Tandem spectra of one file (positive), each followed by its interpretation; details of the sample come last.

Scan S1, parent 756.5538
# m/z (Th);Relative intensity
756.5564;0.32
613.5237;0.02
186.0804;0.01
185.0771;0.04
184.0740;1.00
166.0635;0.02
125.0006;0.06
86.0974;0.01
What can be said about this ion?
Lipid: PC 34:3 (C42H78NO8P, [M+H]+). Retention 14.2 min.
Peak assignments: m/z 125.0006 C2H6O4P+ | m/z 184.0740 C5H15NO4P+ | m/z 756.5564 C42H79NO8P+ precursor

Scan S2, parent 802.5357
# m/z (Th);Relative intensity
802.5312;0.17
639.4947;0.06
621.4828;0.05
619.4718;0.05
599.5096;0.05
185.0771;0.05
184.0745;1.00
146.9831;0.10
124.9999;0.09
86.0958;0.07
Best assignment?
The ion is C44H78NNaO8P+. Likely class: Glycerophospholipids. This ion alone may not settle the call. Confidence 0.97. Retention 14.1 min.
Peak assignments: m/z 86.0958 C5H12N+ | m/z 146.9831 C2H5NaO4P+ | m/z 802.5312 C44H78NNaO8P+ precursor

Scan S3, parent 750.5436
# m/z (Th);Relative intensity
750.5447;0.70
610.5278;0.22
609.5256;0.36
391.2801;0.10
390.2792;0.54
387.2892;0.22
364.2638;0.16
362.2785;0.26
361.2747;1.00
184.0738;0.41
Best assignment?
The ion is C43H77NO7P+. Likely class: Glycerophospholipids. Confidence 1.00. Retention 13.9 min.
Peak assignments: m/z 184.0738 C5H15NO4P+ | m/z 361.2747 C23H37O3+ | m/z 387.2892 C25H39O3+ | m/z 609.5256 C41H69O3+ | m/z 750.5447 C43H77NO7P+ precursor

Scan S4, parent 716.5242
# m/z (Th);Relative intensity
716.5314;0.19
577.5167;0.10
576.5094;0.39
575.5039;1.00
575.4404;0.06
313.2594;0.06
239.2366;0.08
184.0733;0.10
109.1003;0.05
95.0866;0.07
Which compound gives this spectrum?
The ion is C39H75NO8P+. Confidence 1.00. Retention 13.9 min.
Peak assignments: m/z 95.0866 C7H11+ | m/z 184.0733 C5H15NO4P+ | m/z 239.2366 C16H31O+ | m/z 575.5039 C37H67O4+ | m/z 716.5314 C39H75NO8P+ precursor

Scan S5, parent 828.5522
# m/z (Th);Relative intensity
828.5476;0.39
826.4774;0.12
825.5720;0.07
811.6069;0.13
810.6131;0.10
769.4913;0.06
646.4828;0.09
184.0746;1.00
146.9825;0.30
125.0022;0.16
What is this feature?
The ion is C46H80NNaO8P+. Likely class: Glycerophospholipids. This ion alone may not settle the call. Confidence 0.93. Retention 14.1 min.
Peak assignments: m/z 146.9825 C2H5NaO4P+ | m/z 828.5476 C46H80NNaO8P+ precursor

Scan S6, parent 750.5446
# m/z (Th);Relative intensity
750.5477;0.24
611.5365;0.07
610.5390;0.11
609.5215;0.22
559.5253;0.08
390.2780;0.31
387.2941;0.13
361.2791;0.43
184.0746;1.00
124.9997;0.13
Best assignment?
The ion is C43H77NO7P+. Likely class: Glycerophospholipids. Confidence 1.00. Retention 14.2 min.
Peak assignments: m/z 124.9997 C2H6O4P+ | m/z 184.0746 C5H15NO4P+ | m/z 361.2791 C26H35N+• | m/z 387.2941 C28H37N+• | m/z 750.5477 C43H77NO7P+ precursor

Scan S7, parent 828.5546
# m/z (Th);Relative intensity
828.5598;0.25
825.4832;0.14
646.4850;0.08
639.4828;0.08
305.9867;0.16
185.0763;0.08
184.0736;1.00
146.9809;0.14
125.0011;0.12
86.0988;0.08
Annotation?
The ion is C46H80NNaO8P+. Likely class: Glycerophospholipids. This ion alone may not settle the call. Confidence 0.95. Retention 14.1 min.

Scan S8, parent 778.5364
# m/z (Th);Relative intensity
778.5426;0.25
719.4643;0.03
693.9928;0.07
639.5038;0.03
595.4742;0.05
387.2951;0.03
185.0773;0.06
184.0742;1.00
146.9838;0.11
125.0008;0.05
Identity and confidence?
Lipid PC 36:6 (C44H76NO8P, [M+H]+); chains and positions are not fixed. Confidence 0.95. Retention 14.1 min.
Peak assignments: m/z 125.0008 C2H6O4P+ | m/z 146.9838 C4H4O4P+ | m/z 184.0742 C5H15NO4P+ | m/z 778.5426 C44H77NO8P+ precursor

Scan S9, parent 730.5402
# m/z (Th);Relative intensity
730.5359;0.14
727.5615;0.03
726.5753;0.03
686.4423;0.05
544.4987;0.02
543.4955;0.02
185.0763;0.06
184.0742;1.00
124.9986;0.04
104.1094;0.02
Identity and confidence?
[M+H]+ of PC 32:2, C40H76NO8P (rule-based lipid annotation). Retention 13.9 min.
Peak assignments: m/z 184.0742 C5H15NO4P+ | m/z 730.5359 C40H77NO8P+ precursor

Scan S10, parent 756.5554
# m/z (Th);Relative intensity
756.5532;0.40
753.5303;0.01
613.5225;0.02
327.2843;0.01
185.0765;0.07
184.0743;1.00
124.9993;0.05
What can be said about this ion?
Fragments are those of a phosphatidylcholine. Mass fits PC 34:3, C42H78NO8P, as [M+H]+. Only the total of carbons and double bonds is known. Retention 14.2 min.
Peak assignments: m/z 124.9993 C2H6O4P+ | m/z 184.0743 C5H15NO4P+ | m/z 756.5532 C42H79NO8P+ precursor

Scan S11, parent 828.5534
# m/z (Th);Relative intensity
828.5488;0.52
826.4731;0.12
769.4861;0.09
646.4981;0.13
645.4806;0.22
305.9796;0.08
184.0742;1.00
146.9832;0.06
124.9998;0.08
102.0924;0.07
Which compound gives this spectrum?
The ion is C46H80NNaO8P+. Likely class: Glycerophospholipids. This ion alone may not settle the call. Confidence 0.95. Retention 14.1 min.
Peak assignments: m/z 102.0924 C5H12NO+ | m/z 146.9832 C2H5NaO4P+ | m/z 828.5488 C46H80NNaO8P+ precursor

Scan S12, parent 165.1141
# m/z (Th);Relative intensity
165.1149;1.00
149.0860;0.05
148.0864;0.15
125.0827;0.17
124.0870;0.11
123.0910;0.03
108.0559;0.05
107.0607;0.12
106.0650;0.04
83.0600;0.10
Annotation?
The ion is C8H13N4+. Confidence 1.00. Retention 14.6 min.
Peak assignments: m/z 83.0600 C4H7N2+ (C4H6N2 lost) | m/z 106.0650 C7H8N+ (CH5N3 lost) | m/z 107.0607 C6H7N2+ (C2H6N2 lost) | m/z 108.0559 C5H6N3+ (C3H7N lost) | m/z 124.0870 C6H10N3+ (C2H3N lost) | m/z 125.0827 C5H9N4+ (C3H4 lost) | m/z 148.0864 C8H10N3+ (NH3 lost) | m/z 165.1149 C8H13N4+ precursor

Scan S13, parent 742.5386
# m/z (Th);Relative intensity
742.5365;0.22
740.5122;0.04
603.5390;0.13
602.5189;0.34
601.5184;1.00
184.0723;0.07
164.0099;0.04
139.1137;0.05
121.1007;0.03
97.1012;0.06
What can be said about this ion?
The ion is C41H77NO8P+. Likely class: Glycerophospholipids. Confidence 0.99. Retention 14.0 min.
Peak assignments: m/z 97.1012 C7H13+ | m/z 601.5184 C39H69O4+ | m/z 603.5390 C39H71O4+ | m/z 742.5365 C41H77NO8P+ precursor

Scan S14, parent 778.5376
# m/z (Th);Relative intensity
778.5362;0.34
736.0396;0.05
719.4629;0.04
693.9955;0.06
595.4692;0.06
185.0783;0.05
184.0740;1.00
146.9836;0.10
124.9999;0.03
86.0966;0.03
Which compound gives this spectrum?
Lipid PC 36:6 (C44H76NO8P, [M+H]+); chains and positions are not fixed. Confidence 0.96. Retention 14.2 min.
Peak assignments: m/z 146.9836 C4H4O4P+ | m/z 184.0740 C5H15NO4P+ | m/z 595.4692 C32H68O7P+ | m/z 719.4629 C41H68O8P+ (C3H9N lost) | m/z 778.5362 C44H77NO8P+ precursor

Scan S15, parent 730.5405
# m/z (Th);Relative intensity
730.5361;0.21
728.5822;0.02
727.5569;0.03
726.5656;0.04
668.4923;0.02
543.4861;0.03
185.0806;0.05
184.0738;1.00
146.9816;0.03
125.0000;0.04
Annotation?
C40H77NO8P+; most likely C40H76NO8P as [M+H]+. No structure assigned. Likely class: Glycerophospholipids. Confidence 0.90. Retention 13.9 min.
Peak assignments: m/z 184.0738 C5H15NO4P+ | m/z 185.0806 C9H13O4+ | m/z 730.5361 C40H77NO8P+ precursor

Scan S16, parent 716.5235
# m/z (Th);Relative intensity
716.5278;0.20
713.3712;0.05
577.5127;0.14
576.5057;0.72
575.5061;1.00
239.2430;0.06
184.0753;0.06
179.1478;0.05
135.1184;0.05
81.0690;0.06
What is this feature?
The ion is C39H75NO8P+. Likely class: Glycerophospholipids. Confidence 1.00. Retention 13.9 min.
Peak assignments: m/z 184.0753 C12H10NO+ | m/z 575.5061 C37H67O4+ | m/z 716.5278 C39H75NO8P+ precursor

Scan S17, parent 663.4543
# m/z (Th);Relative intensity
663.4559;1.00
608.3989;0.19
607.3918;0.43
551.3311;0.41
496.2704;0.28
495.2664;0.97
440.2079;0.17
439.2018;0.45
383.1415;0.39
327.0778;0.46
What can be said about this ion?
Tris(2,4-di-tert-butylphenyl)phosphate, C42H63O4P, [M+H]+, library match (level 2). SMILES CC(C)(C)c1ccc(OP(=O)(Oc2ccc(C(C)(C)C)cc2C(C)(C)C)Oc2ccc(C(C)(C)C)cc2C(C)(C)C)c(C(C)(C)C)c1. Retention 14.4 min.
Peak assignments: m/z 327.0778 C18H16O4P+ | m/z 383.1415 C22H24O4P+ | m/z 495.2664 C30H40O4P+ | m/z 551.3311 C34H48O4P+ | m/z 607.3918 C38H56O4P+ (C4H8 lost) | m/z 608.3989 C38H57O4P+• | m/z 663.4559 C42H64O4P+ precursor

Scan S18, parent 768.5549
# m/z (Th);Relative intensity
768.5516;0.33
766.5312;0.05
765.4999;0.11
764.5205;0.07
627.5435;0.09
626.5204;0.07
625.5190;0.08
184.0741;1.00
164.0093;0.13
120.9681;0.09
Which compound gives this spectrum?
The ion is C43H79NO8P+. Likely class: Glycerophospholipids. Confidence 0.99. Retention 14.1 min.
Peak assignments: m/z 120.9681 C2H2O4P+ | m/z 184.0741 C5H15NO4P+ | m/z 768.5516 C43H79NO8P+ precursor

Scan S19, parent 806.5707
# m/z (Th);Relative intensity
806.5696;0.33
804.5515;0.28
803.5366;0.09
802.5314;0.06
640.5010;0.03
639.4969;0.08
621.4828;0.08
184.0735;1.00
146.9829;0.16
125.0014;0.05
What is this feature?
C46H81NO8P+; most likely C46H80NO8P as [M+H]+. No structure assigned. Confidence 0.91. Retention 14.1 min.
Peak assignments: m/z 184.0735 C5H15NO4P+ | m/z 806.5696 C46H81NO8P+ precursor

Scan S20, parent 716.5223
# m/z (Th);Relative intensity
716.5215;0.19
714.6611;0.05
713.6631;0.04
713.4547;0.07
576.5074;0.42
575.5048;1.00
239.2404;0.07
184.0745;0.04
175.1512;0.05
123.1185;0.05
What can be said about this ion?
phosphatidylethanolamine; PE 34:2; C39H74NO8P; [M+H]+. Retention 13.9 min.
Peak assignments: m/z 575.5048 C37H67O4+ | m/z 716.5215 C39H75NO8P+ precursor

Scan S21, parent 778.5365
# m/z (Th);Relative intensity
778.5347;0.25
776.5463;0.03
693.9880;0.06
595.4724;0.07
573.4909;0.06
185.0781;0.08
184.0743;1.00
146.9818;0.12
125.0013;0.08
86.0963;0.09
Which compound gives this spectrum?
Lipid PC 36:6 (C44H76NO8P, [M+H]+); chains and positions are not fixed. Confidence 0.97. Retention 14.2 min.
Peak assignments: m/z 86.0963 C5H12N+ | m/z 184.0743 C5H15NO4P+ | m/z 573.4909 C37H65O4+ | m/z 778.5347 C44H77NO8P+ precursor

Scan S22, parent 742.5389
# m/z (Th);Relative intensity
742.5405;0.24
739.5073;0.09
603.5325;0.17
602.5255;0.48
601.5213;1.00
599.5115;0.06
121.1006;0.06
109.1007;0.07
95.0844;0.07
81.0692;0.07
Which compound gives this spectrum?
The ion is C41H77NO8P+. Likely class: Glycerophospholipids. Confidence 1.00. Retention 14.0 min.
Peak assignments: m/z 81.0692 C6H9+ | m/z 109.1007 C8H13+ | m/z 121.1006 C9H13+ | m/z 601.5213 C39H69O4+ | m/z 742.5405 C41H77NO8P+ precursor

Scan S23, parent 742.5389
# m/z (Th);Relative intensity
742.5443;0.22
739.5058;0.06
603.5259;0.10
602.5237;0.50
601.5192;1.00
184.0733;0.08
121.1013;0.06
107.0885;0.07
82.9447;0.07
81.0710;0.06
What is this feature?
The ion is C41H77NO8P+. Likely class: Glycerophospholipids. Confidence 1.00. Retention 14.0 min.
Peak assignments: m/z 81.0710 C6H9+ | m/z 121.1013 C9H13+ | m/z 184.0733 C5H15NO4P+ | m/z 601.5192 C39H69O4+ | m/z 742.5443 C41H77NO8P+ precursor

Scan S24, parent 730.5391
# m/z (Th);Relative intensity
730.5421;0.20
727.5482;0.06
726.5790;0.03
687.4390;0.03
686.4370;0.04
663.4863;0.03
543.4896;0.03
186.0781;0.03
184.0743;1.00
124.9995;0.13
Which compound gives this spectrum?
phosphatidylcholine; PC 32:2; C40H76NO8P; [M+H]+. Only the total of carbons and double bonds is known. Retention 13.8 min.
Peak assignments: m/z 124.9995 C2H6O4P+ | m/z 184.0743 C5H15NO4P+ | m/z 730.5421 C40H77NO8P+ precursor

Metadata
Species: Homo sapiens
MS platform: maXis 4G
Preparation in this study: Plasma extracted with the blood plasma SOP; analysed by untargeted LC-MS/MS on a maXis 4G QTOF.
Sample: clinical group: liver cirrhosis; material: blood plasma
Title: Nobel twin study blood plasma
Tags: blood, serum, twins, NAFLD, Cirrhosis
MassIVE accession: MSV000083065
